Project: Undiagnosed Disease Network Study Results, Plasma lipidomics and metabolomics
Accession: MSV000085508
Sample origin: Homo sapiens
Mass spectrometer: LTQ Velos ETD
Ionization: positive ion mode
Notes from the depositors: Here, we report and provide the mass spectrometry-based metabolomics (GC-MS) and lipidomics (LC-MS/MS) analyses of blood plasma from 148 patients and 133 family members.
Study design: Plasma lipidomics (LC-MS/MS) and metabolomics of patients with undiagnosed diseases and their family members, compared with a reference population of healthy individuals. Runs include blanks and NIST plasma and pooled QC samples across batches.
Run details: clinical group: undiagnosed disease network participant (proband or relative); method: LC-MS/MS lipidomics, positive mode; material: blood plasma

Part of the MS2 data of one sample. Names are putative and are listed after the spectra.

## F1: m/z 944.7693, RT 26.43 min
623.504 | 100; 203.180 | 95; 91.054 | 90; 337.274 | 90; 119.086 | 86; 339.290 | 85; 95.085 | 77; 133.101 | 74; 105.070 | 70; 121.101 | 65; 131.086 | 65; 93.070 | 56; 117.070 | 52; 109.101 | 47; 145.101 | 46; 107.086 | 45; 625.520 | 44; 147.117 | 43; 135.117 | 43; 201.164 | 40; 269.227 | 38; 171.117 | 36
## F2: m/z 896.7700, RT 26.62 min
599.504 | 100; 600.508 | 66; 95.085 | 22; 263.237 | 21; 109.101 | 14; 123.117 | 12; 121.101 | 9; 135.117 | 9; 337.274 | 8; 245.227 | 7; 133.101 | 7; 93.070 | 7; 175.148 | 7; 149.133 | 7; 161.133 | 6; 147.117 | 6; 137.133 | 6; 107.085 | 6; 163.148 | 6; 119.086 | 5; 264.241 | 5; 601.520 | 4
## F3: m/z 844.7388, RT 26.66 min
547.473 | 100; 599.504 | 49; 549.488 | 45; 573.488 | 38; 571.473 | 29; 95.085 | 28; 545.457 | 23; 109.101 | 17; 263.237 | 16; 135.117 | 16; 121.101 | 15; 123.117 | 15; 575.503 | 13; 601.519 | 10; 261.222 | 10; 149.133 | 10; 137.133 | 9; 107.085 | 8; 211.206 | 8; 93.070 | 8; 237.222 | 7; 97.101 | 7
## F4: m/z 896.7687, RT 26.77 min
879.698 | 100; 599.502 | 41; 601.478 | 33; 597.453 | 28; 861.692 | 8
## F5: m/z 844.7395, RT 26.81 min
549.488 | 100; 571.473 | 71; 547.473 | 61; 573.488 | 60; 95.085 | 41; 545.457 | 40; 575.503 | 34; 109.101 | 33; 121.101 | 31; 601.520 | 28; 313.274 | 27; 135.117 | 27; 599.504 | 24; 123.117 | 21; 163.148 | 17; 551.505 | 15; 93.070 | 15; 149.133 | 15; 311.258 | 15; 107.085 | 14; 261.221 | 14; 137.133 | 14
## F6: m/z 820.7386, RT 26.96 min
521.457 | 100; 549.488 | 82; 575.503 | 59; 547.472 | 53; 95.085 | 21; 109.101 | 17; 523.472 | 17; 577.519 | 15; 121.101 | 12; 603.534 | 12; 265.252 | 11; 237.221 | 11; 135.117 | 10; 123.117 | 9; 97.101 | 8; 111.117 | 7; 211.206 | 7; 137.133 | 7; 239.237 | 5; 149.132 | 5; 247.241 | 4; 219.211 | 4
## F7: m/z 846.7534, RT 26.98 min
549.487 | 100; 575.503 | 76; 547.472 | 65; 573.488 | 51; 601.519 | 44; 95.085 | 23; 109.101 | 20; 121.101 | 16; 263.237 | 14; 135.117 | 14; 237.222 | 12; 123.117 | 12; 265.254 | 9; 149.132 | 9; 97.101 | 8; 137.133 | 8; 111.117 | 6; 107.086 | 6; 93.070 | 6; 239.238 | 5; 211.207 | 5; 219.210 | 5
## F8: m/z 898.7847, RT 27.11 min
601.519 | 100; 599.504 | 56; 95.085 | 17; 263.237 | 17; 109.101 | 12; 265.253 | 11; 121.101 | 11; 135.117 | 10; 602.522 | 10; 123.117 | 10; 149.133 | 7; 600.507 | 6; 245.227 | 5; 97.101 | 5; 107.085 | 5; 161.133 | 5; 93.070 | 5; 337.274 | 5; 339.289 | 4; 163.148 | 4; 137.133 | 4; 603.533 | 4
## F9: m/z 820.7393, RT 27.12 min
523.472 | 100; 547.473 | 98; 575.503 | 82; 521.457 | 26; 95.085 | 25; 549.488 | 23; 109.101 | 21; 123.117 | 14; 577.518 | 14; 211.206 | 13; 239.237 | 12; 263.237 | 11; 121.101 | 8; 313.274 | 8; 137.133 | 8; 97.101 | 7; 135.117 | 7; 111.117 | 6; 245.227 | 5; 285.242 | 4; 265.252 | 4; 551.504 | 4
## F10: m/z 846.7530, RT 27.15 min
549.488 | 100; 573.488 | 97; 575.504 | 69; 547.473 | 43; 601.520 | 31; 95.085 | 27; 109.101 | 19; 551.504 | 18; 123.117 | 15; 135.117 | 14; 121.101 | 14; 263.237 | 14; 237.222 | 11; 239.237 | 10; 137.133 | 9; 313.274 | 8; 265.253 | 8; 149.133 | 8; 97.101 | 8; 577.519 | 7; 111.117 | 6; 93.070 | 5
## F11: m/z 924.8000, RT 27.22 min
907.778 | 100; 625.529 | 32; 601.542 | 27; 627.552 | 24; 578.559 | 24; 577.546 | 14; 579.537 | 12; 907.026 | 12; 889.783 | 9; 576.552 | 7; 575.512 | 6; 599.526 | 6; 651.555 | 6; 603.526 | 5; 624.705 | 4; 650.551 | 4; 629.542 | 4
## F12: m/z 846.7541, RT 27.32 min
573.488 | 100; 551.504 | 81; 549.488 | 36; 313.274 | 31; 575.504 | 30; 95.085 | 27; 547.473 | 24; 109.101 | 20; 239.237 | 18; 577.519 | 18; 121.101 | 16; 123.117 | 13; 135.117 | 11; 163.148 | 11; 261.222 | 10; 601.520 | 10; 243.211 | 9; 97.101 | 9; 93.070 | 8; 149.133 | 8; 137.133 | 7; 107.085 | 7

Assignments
F1 (944.7693): Level 3: TG 58:10 | C61H98O6 | [M+NH4]+.
Peaks:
  91.054 C7H7+
  93.070 C7H9+
  95.085 C7H11+
  105.070 C8H9+
  107.086 C8H11+
  109.101 C8H13+
  117.070 C9H9+
  119.086 C9H11+
  121.101 C9H13+
  131.086 C10H11+
  133.101 C10H13+
  135.117 C10H15+
  145.101 C11H13+
  147.117 C11H15+
  171.117 C13H15+
  201.164 C15H21+
  203.180 C15H23+
  269.227 C20H29+
  337.274 C21H37O3+
  339.290 C21H39O3+
  623.504 C41H67O4+
  625.520 C41H69O4+
F2 (896.7700): Level 3: TG 54:6 | C57H98O6 | [M+NH4]+.
Peaks:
  93.070 C7H9+
  95.085 C7H11+
  107.085 C8H11+
  109.101 C8H13+
  119.086 C9H11+
  121.101 C9H13+
  123.117 C9H15+
  133.101 C10H13+
  135.117 C10H15+
  137.133 C10H17+
  147.117 C11H15+
  149.133 C11H17+
  161.133 C12H17+
  163.148 C12H19+
  175.148 C13H19+
  245.227 C18H29+
  263.237 C18H31O+
  337.274 C21H37O3+
  599.504 C39H67O4+
  601.520 C39H69O4+
F3 (844.7388): Lipid: TG 50:4 (C53H94O6, [M+NH4]+).
Peaks:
  93.070 C7H9+
  95.085 C7H11+
  97.101 C7H13+
  107.085 C8H11+
  109.101 C8H13+
  121.101 C9H13+
  123.117 C9H15+
  135.117 C10H15+
  137.133 C10H17+
  149.133 C11H17+
  211.206 C14H27O+
  237.222 C16H29O+
  261.222 C18H29O+
  263.237 C18H31O+
  545.457 C35H61O4+
  547.473 C35H63O4+
  549.488 C35H65O4+
  571.473 C37H63O4+
  573.488 C37H65O4+
  575.503 C37H67O4+
  599.504 C39H67O4+
  601.519 C39H69O4+
F4 (896.7687): Lipid: TG 54:6 (C57H98O6, [M+NH4]+). Only the total of carbons and double bonds is known.
Peaks:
  597.453 C38H61O5+
  599.502 C39H67O4+
F5 (844.7395): Lipid: TG 50:4 (C53H94O6, [M+NH4]+).
Peaks:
  93.070 C7H9+
  95.085 C7H11+
  107.085 C8H11+
  109.101 C8H13+
  121.101 C9H13+
  123.117 C9H15+
  135.117 C10H15+
  137.133 C10H17+
  149.133 C11H17+
  163.148 C12H19+
  261.221 C18H29O+
  311.258 C19H35O3+
  313.274 C19H37O3+
  545.457 C35H61O4+
  547.473 C35H63O4+
  549.488 C35H65O4+
  551.505 C35H67O4+
  571.473 C37H63O4+
  573.488 C37H65O4+
  575.503 C37H67O4+
  599.504 C39H67O4+
  601.520 C39H69O4+
F6 (820.7386): Lipid: TG 48:2 (C51H94O6, [M+NH4]+).
Peaks:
  95.085 C7H11+
  97.101 C7H13+
  109.101 C8H13+
  111.117 C8H15+
  121.101 C9H13+
  123.117 C9H15+
  135.117 C10H15+
  137.133 C10H17+
  149.132 C11H17+
  211.206 C14H27O+
  237.221 C16H29O+
  239.237 C16H31O+
  265.252 C18H33O+
  521.457 C33H61O4+
  523.472 C33H63O4+
  547.472 C35H63O4+
  549.488 C35H65O4+
  575.503 C37H67O4+
  577.519 C37H69O4+
  603.534 C39H71O4+
F7 (846.7534): Lipid: TG 50:3 (C53H96O6, [M+NH4]+).
Peaks:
  93.070 C7H9+
  95.085 C7H11+
  97.101 C7H13+
  107.086 C8H11+
  109.101 C8H13+
  111.117 C8H15+
  121.101 C9H13+
  123.117 C9H15+
  135.117 C10H15+
  137.133 C10H17+
  149.132 C11H17+
  211.207 C14H27O+
  219.210 C16H27+
  237.222 C16H29O+
  239.238 C16H31O+
  263.237 C18H31O+
  547.472 C35H63O4+
  549.487 C35H65O4+
  573.488 C37H65O4+
  575.503 C37H67O4+
  601.519 C39H69O4+
F8 (898.7847): Lipid: TG 54:5 (C57H100O6, [M+NH4]+). Sum composition; the individual chains are not resolved.
Peaks:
  93.070 C7H9+
  95.085 C7H11+
  97.101 C7H13+
  107.085 C8H11+
  109.101 C8H13+
  121.101 C9H13+
  123.117 C9H15+
  135.117 C10H15+
  137.133 C10H17+
  149.133 C11H17+
  161.133 C12H17+
  163.148 C12H19+
  245.227 C18H29+
  263.237 C18H31O+
  265.253 C18H33O+
  337.274 C21H37O3+
  339.289 C21H39O3+
  599.504 C39H67O4+
  601.519 C39H69O4+
F9 (820.7393): Lipid: TG 48:2 (C51H94O6, [M+NH4]+).
Peaks:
  95.085 C7H11+
  97.101 C7H13+
  109.101 C8H13+
  111.117 C8H15+
  121.101 C9H13+
  123.117 C9H15+
  135.117 C10H15+
  137.133 C10H17+
  211.206 C14H27O+
  239.237 C16H31O+
  245.227 C18H29+
  263.237 C18H31O+
  265.252 C18H33O+
  285.242 C17H33O3+
  313.274 C19H37O3+
  521.457 C33H61O4+
  523.472 C33H63O4+
  547.473 C35H63O4+
  549.488 C35H65O4+
  575.503 C37H67O4+
  577.518 C37H69O4+
F10 (846.7530): triacylglycerol; TG 50:3; C53H96O6; [M+NH4]+.
Peaks:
  93.070 C7H9+
  95.085 C7H11+
  97.101 C7H13+
  109.101 C8H13+
  111.117 C8H15+
  121.101 C9H13+
  123.117 C9H15+
  135.117 C10H15+
  137.133 C10H17+
  149.133 C11H17+
  237.222 C16H29O+
  239.237 C16H31O+
  263.237 C18H31O+
  265.253 C18H33O+
  313.274 C19H37O3+
  547.473 C35H63O4+
  549.488 C35H65O4+
  551.504 C35H67O4+
  573.488 C37H65O4+
  575.504 C37H67O4+
  577.519 C37H69O4+
  601.520 C39H69O4+
F11 (924.8000): The ion is C59H106NO6+. Likely class: Glycerolipids. Confidence 0.98.
Peaks:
  576.552 C41H70N+
  579.537 C37H71O4+
  599.526 C36H71O6+
  601.542 C36H73O6+
  651.555 C40H75O6+
  907.778 C59H103O6+ (NH3 lost)
F12 (846.7541): [M+NH4]+ of TG 50:3, C53H96O6 (rule-based lipid annotation).
Peaks:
  93.070 C7H9+
  95.085 C7H11+
  97.101 C7H13+
  107.085 C8H11+
  109.101 C8H13+
  121.101 C9H13+
  123.117 C9H15+
  135.117 C10H15+
  137.133 C10H17+
  149.133 C11H17+
  163.148 C12H19+
  239.237 C16H31O+
  243.211 C18H27+
  261.222 C18H29O+
  313.274 C19H37O3+
  547.473 C35H63O4+
  549.488 C35H65O4+
  551.504 C35H67O4+
  573.488 C37H65O4+
  575.504 C37H67O4+
  577.519 C37H69O4+
  601.520 C39H69O4+
